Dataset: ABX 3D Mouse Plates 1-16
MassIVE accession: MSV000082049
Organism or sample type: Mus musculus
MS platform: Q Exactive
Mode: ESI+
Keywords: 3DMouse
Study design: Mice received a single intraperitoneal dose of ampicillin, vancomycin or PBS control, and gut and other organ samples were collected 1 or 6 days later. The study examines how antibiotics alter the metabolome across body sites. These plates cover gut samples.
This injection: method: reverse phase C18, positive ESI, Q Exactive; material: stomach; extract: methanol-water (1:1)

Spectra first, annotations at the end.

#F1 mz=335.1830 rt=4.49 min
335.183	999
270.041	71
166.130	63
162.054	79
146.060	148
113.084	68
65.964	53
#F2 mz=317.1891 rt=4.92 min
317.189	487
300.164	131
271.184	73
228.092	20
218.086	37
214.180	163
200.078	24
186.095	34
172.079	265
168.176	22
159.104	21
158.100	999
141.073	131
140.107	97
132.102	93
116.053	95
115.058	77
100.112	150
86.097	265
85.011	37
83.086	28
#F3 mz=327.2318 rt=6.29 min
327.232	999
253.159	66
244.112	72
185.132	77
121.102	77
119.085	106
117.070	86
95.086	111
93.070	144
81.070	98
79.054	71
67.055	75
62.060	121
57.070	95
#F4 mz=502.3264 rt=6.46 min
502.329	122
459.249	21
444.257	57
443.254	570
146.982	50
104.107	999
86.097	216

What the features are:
F1 (335.1830): No confident match or formula.
F2 (317.1891): Ion C15H29N2O3S+, likely [M+H]+ of C15H28N2O3S; structure open. Class: Carboxylic acids and derivatives.
Peak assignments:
317.189: precursor
300.164: C15H26NO3S+ (loss of NH3)
271.184: C14H27N2OS+ (loss of CH2O2)
214.180: C12H24NO2+
172.079: C8H14NOS+
158.100: C8H16NS+
141.073: C8H13S+
140.107: C8H14NO+
132.102: C6H14NO2+
116.053: C5H10NS+
115.058: C6H11S+
100.112: C6H14N+
86.097: C5H12N+
F3 (327.2318): The ion is C22H31O2+. Estimated probability 0.99.
Peak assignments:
327.232: precursor
253.159: C18H21O+ (loss of C4H10O)
185.132: C14H17+
121.102: C9H13+
119.085: C9H11+
117.070: C9H9+
95.086: C7H11+
93.070: C7H9+
81.070: C6H9+
79.054: C6H7+
67.055: C5H7+
57.070: C4H9+
F4 (502.3264): The ion is C24H50NNaO6P+.
Peak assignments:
502.329: precursor
443.254: C21H41NaO6P+ (loss of C3H9N)
146.982: C2H5NaO4P+
104.107: C5H14NO+
86.097: C5H12N+
